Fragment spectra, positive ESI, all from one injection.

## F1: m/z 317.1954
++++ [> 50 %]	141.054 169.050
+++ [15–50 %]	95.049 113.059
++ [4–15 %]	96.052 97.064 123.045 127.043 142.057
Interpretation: Ion C16H29O6+, likely [M+H]+ of C16H28O6; structure open. Estimated probability 0.98. Observed at 5.8 min.
Peak assignments: m/z 95.049 C6H7O+; m/z 97.064 C6H9O+; m/z 113.059 C6H9O2+; m/z 123.045 C7H7O2+; m/z 141.054 C7H9O3+; m/z 169.050 C8H9O4+

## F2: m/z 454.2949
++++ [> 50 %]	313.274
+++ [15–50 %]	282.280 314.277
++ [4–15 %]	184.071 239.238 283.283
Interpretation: Fragments are those of a lysophosphatidylethanolamine. Mass fits LPE 16:0, C21H44NO7P, as [M+H]+. Observed at 6.4 min.
Peak assignments: m/z 239.238 C16H31O+; m/z 282.280 C18H36NO+; m/z 313.274 C19H37O3+

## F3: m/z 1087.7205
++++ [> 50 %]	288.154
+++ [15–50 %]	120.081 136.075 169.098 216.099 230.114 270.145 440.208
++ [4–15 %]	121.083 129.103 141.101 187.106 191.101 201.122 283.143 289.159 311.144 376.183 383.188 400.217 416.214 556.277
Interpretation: Not annotated. Observed at 5.8 min.

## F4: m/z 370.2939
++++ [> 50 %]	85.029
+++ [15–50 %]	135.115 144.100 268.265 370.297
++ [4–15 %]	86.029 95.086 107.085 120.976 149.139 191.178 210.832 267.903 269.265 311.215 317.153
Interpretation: Ion formula C21H40NO4+; adduct and structure open. Class: Fatty Acyls. Estimated probability 1.00. Observed at 5.8 min.
Peak assignments: m/z 85.029 C4H5O2+; m/z 95.086 C7H11+; m/z 107.085 C8H11+; m/z 144.100 C7H14NO2+; m/z 191.178 C14H23+; m/z 268.265 C17H34NO+; m/z 370.297 C21H40NO4+ precursor

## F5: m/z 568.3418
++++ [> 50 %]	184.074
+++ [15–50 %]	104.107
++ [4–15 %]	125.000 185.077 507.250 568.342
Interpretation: Level 3: LPC 22:6 | C30H50NO7P | [M+H]+. Observed at 6.3 min.
Peak assignments: m/z 104.107 C5H14NO+; m/z 125.000 C2H6O4P+; m/z 568.342 C30H51NO7P+ precursor

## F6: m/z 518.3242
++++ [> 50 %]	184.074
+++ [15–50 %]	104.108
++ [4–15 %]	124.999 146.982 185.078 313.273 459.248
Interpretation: Ion formula C24H50NNaO7P+; adduct and structure open. Estimated probability 1.00. Observed at 6.5 min.
Peak assignments: m/z 104.108 C5H14NO+; m/z 146.982 C2H5NaO4P+; m/z 313.273 C19H37O3+; m/z 459.248 C21H41NaO7P+ loss of C3H9N

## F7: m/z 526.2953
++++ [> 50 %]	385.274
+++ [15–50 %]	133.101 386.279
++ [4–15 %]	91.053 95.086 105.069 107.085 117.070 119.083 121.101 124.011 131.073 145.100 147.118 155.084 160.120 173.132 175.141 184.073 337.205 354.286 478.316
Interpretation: Ion formula C27H45NO7P+; adduct and structure open. Estimated probability 0.98. Observed at 6.2 min.
Peak assignments: m/z 91.053 C7H7+; m/z 95.086 C7H11+; m/z 105.069 C8H9+; m/z 107.085 C8H11+; m/z 117.070 C9H9+; m/z 121.101 C9H13+; m/z 133.101 C10H13+; m/z 145.100 C11H13+; m/z 147.118 C11H15+; m/z 173.132 C13H17+; m/z 184.073 C5H15NO4P+; m/z 385.274 C25H37O3+

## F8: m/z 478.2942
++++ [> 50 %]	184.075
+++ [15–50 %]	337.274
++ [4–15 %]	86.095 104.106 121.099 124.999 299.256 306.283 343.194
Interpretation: Ion formula C23H45NO7P+; adduct and structure open. Estimated probability 1.00. Observed at 6.2 min.
Peak assignments: m/z 86.095 C5H12N+; m/z 104.106 C5H14NO+; m/z 124.999 C2H6O4P+; m/z 299.256 C18H35O3+; m/z 306.283 C20H36NO+; m/z 337.274 C21H37O3+

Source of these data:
Source: Homo sapiens
Acquired on: maXis
Study design: Plasma from patients with Staphylococcus aureus infection was profiled by untargeted LC-MS/MS to find infection biomarkers.
Run details: material: plasma
Data set: S aureus infection biomarkers
